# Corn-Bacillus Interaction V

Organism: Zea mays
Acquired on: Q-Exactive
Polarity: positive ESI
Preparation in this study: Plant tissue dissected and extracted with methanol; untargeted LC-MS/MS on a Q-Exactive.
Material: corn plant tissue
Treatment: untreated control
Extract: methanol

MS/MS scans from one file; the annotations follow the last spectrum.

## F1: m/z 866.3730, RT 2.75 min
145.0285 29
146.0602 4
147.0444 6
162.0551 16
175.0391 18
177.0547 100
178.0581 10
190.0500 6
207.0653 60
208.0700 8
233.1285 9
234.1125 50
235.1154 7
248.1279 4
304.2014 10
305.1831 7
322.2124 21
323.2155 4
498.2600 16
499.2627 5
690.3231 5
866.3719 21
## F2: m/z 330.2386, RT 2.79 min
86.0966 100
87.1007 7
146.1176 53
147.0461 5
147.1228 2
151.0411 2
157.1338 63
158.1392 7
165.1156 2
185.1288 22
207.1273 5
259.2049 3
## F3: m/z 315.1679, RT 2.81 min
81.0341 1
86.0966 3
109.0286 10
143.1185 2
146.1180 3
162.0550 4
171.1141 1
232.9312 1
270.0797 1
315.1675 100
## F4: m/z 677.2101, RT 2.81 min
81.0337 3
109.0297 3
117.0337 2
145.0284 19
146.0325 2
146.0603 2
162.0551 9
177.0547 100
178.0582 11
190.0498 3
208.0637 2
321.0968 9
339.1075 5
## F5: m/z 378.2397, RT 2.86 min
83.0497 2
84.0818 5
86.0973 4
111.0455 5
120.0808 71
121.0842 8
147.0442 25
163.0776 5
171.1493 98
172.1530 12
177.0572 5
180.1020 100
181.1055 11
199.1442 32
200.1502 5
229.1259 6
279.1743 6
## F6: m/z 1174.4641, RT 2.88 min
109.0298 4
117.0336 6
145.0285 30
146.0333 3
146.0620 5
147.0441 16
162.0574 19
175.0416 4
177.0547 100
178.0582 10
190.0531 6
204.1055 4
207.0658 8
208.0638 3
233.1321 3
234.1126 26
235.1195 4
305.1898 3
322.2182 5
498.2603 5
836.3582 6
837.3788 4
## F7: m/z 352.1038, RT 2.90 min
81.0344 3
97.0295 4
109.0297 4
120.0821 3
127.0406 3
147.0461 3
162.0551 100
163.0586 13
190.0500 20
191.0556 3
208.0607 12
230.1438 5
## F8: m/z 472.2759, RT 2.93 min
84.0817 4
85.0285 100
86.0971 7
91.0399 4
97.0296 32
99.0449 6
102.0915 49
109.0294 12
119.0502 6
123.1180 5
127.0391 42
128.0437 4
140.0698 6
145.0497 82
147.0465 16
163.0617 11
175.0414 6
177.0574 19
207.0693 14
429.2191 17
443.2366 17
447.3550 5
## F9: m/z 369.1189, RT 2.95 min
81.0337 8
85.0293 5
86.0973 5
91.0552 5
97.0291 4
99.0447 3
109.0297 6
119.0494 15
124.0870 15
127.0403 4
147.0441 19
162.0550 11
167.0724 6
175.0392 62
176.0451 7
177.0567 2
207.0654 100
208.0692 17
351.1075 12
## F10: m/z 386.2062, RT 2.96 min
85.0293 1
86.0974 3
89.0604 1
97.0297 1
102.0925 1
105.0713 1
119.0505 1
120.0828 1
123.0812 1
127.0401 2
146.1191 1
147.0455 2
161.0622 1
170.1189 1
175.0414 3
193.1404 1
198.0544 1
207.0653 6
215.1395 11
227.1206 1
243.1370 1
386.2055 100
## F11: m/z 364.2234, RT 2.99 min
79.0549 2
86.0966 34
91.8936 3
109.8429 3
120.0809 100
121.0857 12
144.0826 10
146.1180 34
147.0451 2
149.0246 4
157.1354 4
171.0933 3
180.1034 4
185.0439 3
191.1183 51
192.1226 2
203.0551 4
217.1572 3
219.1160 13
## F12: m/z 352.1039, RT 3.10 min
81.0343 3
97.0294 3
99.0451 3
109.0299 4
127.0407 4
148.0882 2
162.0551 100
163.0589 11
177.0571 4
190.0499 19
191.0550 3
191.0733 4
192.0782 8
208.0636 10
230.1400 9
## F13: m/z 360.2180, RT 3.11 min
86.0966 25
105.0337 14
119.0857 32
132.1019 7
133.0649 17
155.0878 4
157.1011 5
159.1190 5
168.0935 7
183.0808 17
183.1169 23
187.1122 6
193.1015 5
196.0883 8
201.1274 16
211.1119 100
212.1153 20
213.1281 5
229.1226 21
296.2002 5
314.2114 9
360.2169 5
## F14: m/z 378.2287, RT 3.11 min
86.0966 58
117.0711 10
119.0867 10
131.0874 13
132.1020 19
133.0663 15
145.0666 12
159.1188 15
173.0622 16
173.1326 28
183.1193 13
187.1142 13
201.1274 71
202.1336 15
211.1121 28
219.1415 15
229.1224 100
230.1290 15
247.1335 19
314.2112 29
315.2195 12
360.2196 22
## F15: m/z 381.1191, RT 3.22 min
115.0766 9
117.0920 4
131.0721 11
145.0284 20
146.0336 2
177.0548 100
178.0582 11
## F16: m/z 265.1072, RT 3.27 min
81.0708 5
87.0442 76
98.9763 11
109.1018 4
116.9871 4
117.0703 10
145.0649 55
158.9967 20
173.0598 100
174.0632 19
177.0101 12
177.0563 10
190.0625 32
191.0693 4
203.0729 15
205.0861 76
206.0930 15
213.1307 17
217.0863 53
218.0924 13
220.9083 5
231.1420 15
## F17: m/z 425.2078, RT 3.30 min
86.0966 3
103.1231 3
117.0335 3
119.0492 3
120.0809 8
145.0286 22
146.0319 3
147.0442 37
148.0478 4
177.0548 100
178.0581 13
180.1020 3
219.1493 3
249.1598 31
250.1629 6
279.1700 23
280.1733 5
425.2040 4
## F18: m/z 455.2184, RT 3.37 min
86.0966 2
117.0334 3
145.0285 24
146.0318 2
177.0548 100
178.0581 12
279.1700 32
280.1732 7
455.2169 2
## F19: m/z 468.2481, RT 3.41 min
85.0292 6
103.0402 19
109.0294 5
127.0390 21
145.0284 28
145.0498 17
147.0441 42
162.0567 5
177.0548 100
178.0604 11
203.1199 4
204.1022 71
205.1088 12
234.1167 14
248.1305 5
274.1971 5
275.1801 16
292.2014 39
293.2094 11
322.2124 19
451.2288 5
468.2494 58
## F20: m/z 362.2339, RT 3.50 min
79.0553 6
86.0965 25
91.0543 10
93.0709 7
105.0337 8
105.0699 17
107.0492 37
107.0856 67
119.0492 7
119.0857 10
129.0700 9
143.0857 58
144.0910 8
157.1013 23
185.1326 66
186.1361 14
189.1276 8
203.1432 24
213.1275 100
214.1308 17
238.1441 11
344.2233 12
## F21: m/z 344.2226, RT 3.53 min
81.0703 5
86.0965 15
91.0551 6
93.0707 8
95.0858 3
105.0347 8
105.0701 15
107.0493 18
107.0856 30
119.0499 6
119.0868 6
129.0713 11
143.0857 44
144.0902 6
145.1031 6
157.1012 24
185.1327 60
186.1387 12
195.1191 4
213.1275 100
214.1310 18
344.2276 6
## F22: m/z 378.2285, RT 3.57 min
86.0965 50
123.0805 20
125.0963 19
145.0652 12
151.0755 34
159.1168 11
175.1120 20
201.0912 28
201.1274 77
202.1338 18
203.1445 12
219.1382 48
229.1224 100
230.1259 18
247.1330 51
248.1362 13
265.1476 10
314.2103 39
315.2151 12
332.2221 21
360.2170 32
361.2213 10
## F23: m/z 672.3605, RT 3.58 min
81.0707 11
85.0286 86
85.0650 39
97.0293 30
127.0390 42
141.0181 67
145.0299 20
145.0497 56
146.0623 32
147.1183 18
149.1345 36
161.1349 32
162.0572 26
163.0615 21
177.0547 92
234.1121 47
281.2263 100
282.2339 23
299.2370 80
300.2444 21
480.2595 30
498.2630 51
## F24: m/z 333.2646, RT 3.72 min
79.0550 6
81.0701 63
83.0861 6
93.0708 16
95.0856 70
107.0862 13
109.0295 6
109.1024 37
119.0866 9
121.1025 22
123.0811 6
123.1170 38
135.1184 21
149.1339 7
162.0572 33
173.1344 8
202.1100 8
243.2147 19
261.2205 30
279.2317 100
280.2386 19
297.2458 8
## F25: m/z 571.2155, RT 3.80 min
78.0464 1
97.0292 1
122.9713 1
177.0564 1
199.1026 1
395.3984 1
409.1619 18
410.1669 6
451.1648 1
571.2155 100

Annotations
F1 (866.3730): Unassigned.
F2 (330.2386): Likely formula C16H31N3O4 ([M+H]+, ion C16H32N3O4+). Class: Polypeptides.
Peaks: 86.0966 C5H12N+ | 146.1176 C7H16NO2+ | 157.1338 C8H17N2O+ | 185.1288 C9H17N2O2+
F3 (315.1679): Likely formula C16H24N2O3 ([M+Na]+, ion C16H24N2NaO3+). Class: Carboxylic acids and derivatives. Another ion of the same compound would help confirm this. Confidence 0.91.
Peaks: 81.0341 C5H5O+ | 86.0966 C5H12N+ | 109.0286 C6H5O2+ | 143.1185 C7H15N2O+ | 146.1180 C7H16NO2+ | 162.0550 C9H8NO2+ | 315.1675 C16H24N2NaO3+ (precursor)
F4 (677.2101): [M+H-H2O]+ of C32H38O17: helonioside A, COc1cc(C=CC(=O)OCC2OC(CO)(OC3OC(CO)C(O)C(O)C3O)C(OC(=O)C=Cc3ccc(O)c(OC)c3)C2O)ccc1O, or an isomer much like it. Class: Cinnamic acids and derivatives.
Peaks: 145.0284 C9H5O2+ | 177.0547 C10H9O3+ | 321.0968 C16H17O7+ | 339.1075 C16H19O8+
F5 (378.2397): Likely formula C20H31N3O4 ([M+H]+, ion C20H32N3O4+). Class: Polypeptides.
Peaks: 84.0818 C5H10N+ | 86.0973 C5H12N+ | 120.0808 C8H10N+ | 147.0442 C9H7O2+ | 171.1493 C9H19N2O+ | 180.1020 C10H14NO2+ | 199.1442 C10H19N2O2+
Ranked candidates for C20H31N3O4 [M+H]+: COC(=O)C(Cc1ccccc1)NC(=O)C(NC(=O)C(N)C(C)C)C(C)C (in silico) 0.21 | other 0.79
F6 (1174.4641): Unknown.
F7 (352.1038): Not annotated.
F8 (472.2759): The ion is C20H42NO11+. Class: Fatty Acyls. Confidence 1.00.
Peaks: 85.0285 C4H5O2+ | 91.0399 C3H7O3+ | 97.0296 C5H5O2+ | 99.0449 C5H7O2+ | 109.0294 C6H5O2+ | 119.0502 C8H7O+ | 123.1180 C9H15+ | 127.0391 C6H7O3+ | 145.0497 C6H9O4+ | 163.0617 C9H9NO2+• | 177.0574 C13H7N+• | 207.0693 C14H9NO+•
F9 (369.1189): The ion is C17H21O9+. Class: Cinnamic acids and derivatives. Confidence 1.00.
Peaks: 81.0337 C5H5O+ | 85.0293 C4H5O2+ | 91.0552 C7H7+ | 119.0494 C8H7O+ | 147.0441 C9H7O2+ | 175.0392 C10H7O3+ | 207.0654 C11H11O4+ | 351.1075 C17H19O8+ (H2O lost)
F10 (386.2062): Likely formula C19H29N3O4 ([M+Na]+, ion C19H29N3NaO4+). Class: Polypeptides. Another ion of the same compound would help confirm this. Confidence 0.91.
Peaks: 85.0293 C4H5O2+ | 86.0974 C5H12N+ | 102.0925 C5H12NO+ | 123.0812 C8H11O+ | 127.0401 C6H7O3+ | 170.1189 C9H16NO2+ | 198.0544 C12H8NO2+ | 207.0653 C11H11O4+ | 386.2055 C19H29N3NaO4+ (precursor)
F11 (364.2234): Likely formula C19H29N3O4 ([M+H]+, ion C19H30N3O4+). Class: Polypeptides. Confidence 0.97.
Peaks: 86.0966 C5H12N+ | 120.0809 C8H10N+ | 146.1180 C7H16NO2+ | 191.1183 C11H15N2O+ | 219.1160 C17H15+
Ranked candidates for C19H29N3O4 [M+H]+: COC(=O)C(CC(C)C)NC(=O)C(Cc1ccccc1)NC(=O)C(C)N (in silico) 0.14 | other 0.86
F12 (352.1039): No annotation.
F13 (360.2180): Best ion formula, uncertain: C21H30NO4+. May be an in-source fragment of F14.
Peaks: 86.0966 C5H12N+ | 105.0337 C7H5O+ | 119.0857 C9H11+ | 132.1019 C6H14NO2+ | 133.0649 C9H9O+ | 157.1011 C12H13+ | 183.0808 C13H11O+ | 183.1169 C14H15+ | 187.1122 C13H15O+ | 193.1015 C15H13+ | 201.1274 C14H17O+ | 211.1119 C15H15O+ | 213.1281 C15H17O+ | 229.1226 C15H17O2+ | 296.2002 C20H26NO+ (CH2O2 + H2O lost) | 314.2114 C20H28NO2+ (CH2O2 lost) | 360.2169 C21H30NO4+ (precursor)
F14 (378.2287): Likely formula C21H31NO5 ([M+H]+, ion C21H32NO5+). Confidence 0.94.
Peaks: 86.0966 C5H12N+ | 119.0867 C9H11+ | 132.1020 C6H14NO2+ | 173.1326 C13H17+ | 201.1274 C14H17O+ | 229.1224 C15H17O2+ | 230.1290 C15H18O2+• | 247.1335 C15H19O3+ | 314.2112 C20H28NO2+ (CH2O2 + H2O lost) | 315.2195 C20H29NO2+• | 360.2196 C21H30NO4+ (H2O lost)
F15 (381.1191): The ion is C18H21O9+. Class: Cinnamic acids and derivatives. Confidence 0.96.
Peaks: 145.0284 C9H5O2+ | 177.0548 C10H9O3+
F16 (265.1072): The ion is C14H17O5+.
Peaks: 81.0708 C6H9+ | 87.0442 C4H7O2+ | 109.1018 C8H13+ | 117.0703 C9H9+ | 145.0649 C10H9O+ | 173.0598 C11H9O2+ (C3H8O3 lost) | 190.0625 C11H10O3+• | 191.0693 C11H11O3+ (C3H6O2 lost) | 205.0861 C12H13O3+ (C2H4O2 lost) | 206.0930 C12H14O3+• | 217.0863 C13H13O3+ (CH4O2 lost)
Ranked candidates for C14H16O5 [M+H]+: COC(=O)C=CC=Cc1cc(OC)c(O)c(OC)c1 0.12 | other 0.88
F17 (425.2078): Likely formula C24H28N2O5 ([M+H]+, ion C24H29N2O5+). Class: Cinnamic acids and derivatives.
Peaks: 120.0809 C8H10N+ | 145.0286 C9H5O2+ | 147.0442 C9H7O2+ | 177.0548 C10H9O3+ | 249.1598 C14H21N2O2+ | 279.1700 C15H23N2O3+ | 425.2040 C24H29N2O5+ (precursor)
Ranked candidates for C24H28N2O5 [M+H]+: COc1cc(C=CC(=O)NCCCCCNC(=O)C=Cc2ccc(O)cc2)ccc1O (in silico) 0.22 | other 0.78
F18 (455.2184): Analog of Diferuloyl putrescine (COc1cc(C=CC(=O)NCCCCNC(=O)C=Cc2ccc(O)c(OC)c2)ccc1O); mass difference +14.0157, +CH2. Likely C25H30N2O6, observed as [M+H]+. Likely change: one more CH2 (methylated form or homolog). The formula is firmer than the structure.
Peaks: 117.0334 C8H5O+ | 145.0285 C9H5O2+ | 177.0548 C10H9O3+ | 279.1700 C15H23N2O3+ | 455.2169 C25H31N2O6+ (precursor)
F19 (468.2481): The ion is C26H34N3O5+. Class: Cinnamic acids and derivatives. Confidence 1.00.
Peaks: 85.0292 C4H5O2+ | 103.0402 C4H7O3+ | 109.0294 C6H5O2+ | 127.0390 C6H7O3+ | 145.0284 C9H5O2+ | 145.0498 C6H9O4+ | 147.0441 C9H7O2+ | 177.0548 C10H9O3+ | 204.1022 C12H14NO2+ | 205.1088 C12H15NO2+• | 234.1167 C16H14N2+• | 275.1801 C21H23+ | 292.2014 C16H26N3O2+ | 322.2124 C17H28N3O3+ | 468.2494 C26H34N3O5+ (precursor)
F20 (362.2339): The ion is C21H32NO4+. Confidence 0.96.
Peaks: 79.0553 C6H7+ | 86.0965 C5H12N+ | 91.0543 C7H7+ | 93.0709 C7H9+ | 105.0337 C7H5O+ | 105.0699 C8H9+ | 107.0492 C7H7O+ | 107.0856 C8H11+ | 119.0492 C8H7O+ | 119.0857 C9H11+ | 129.0700 C10H9+ | 143.0857 C11H11+ | 157.1013 C12H13+ | 185.1326 C14H17+ | 189.1276 C13H17O+ | 203.1432 C14H19O+ | 213.1275 C15H17O+ | 238.1441 C13H20NO3+ | 344.2233 C21H30NO3+ (H2O lost)
F21 (344.2226): The ion is C21H30NO3+.
Peaks: 81.0703 C6H9+ | 86.0965 C5H12N+ | 91.0551 C7H7+ | 93.0707 C7H9+ | 105.0347 C7H5O+ | 105.0701 C8H9+ | 107.0493 C7H7O+ | 107.0856 C8H11+ | 119.0499 C8H7O+ | 143.0857 C11H11+ | 157.1012 C12H13+ | 185.1327 C14H17+ | 213.1275 C15H17O+
F22 (378.2285): Likely formula C21H31NO5 ([M+H]+, ion C21H32NO5+).
Peaks: 86.0965 C5H12N+ | 123.0805 C8H11O+ | 125.0963 C8H13O+ | 145.0652 C10H9O+ | 151.0755 C9H11O2+ | 159.1168 C12H15+ | 175.1120 C12H15O+ | 201.0912 C13H13O2+ | 201.1274 C14H17O+ | 202.1338 C14H18O+• | 203.1445 C14H19O+ | 219.1382 C14H19O2+ | 229.1224 C15H17O2+ | 247.1330 C15H19O3+ | 265.1476 C18H19NO+• | 314.2103 C20H28NO2+ (CH2O2 + H2O lost) | 332.2221 C20H30NO3+ (CH2O2 lost) | 360.2170 C21H30NO4+ (H2O lost)
F23 (672.3605): The ion is C33H54NO13+. Class: Steroids and steroid derivatives.
Peaks: 81.0707 C6H9+ | 85.0286 C4H5O2+ | 85.0650 C5H9O+ | 97.0293 C5H5O2+ | 127.0390 C6H7O3+ | 141.0181 C6H5O4+ | 145.0497 C6H9O4+ | 177.0547 C10H9O3+ | 234.1121 C13H16NO3+ | 281.2263 C21H29+ | 282.2339 C21H30+• | 299.2370 C21H31O+ | 300.2444 C21H32O+• | 480.2595 C25H38NO8+
F24 (333.2646): Likely formula C18H36O5 ([M+H]+, ion C18H37O5+). Class: Fatty Acyls. Confidence 0.97.
Peaks: 79.0550 C6H7+ | 81.0701 C6H9+ | 83.0861 C6H11+ | 93.0708 C7H9+ | 95.0856 C7H11+ | 107.0862 C8H11+ | 109.0295 C6H5O2+ | 119.0866 C9H11+ | 123.0811 C8H11O+ | 123.1170 C9H15+ | 261.2205 C18H29O+ (H8O4 lost) | 279.2317 C18H31O2+ (3 H2O lost)
F25 (571.2155): Likely formula C28H36O11 ([M+Na]+, ion C28H36NaO11+). Confidence 0.94.
Peaks: 409.1619 C22H26NaO6+ | 571.2155 C28H36NaO11+ (precursor)
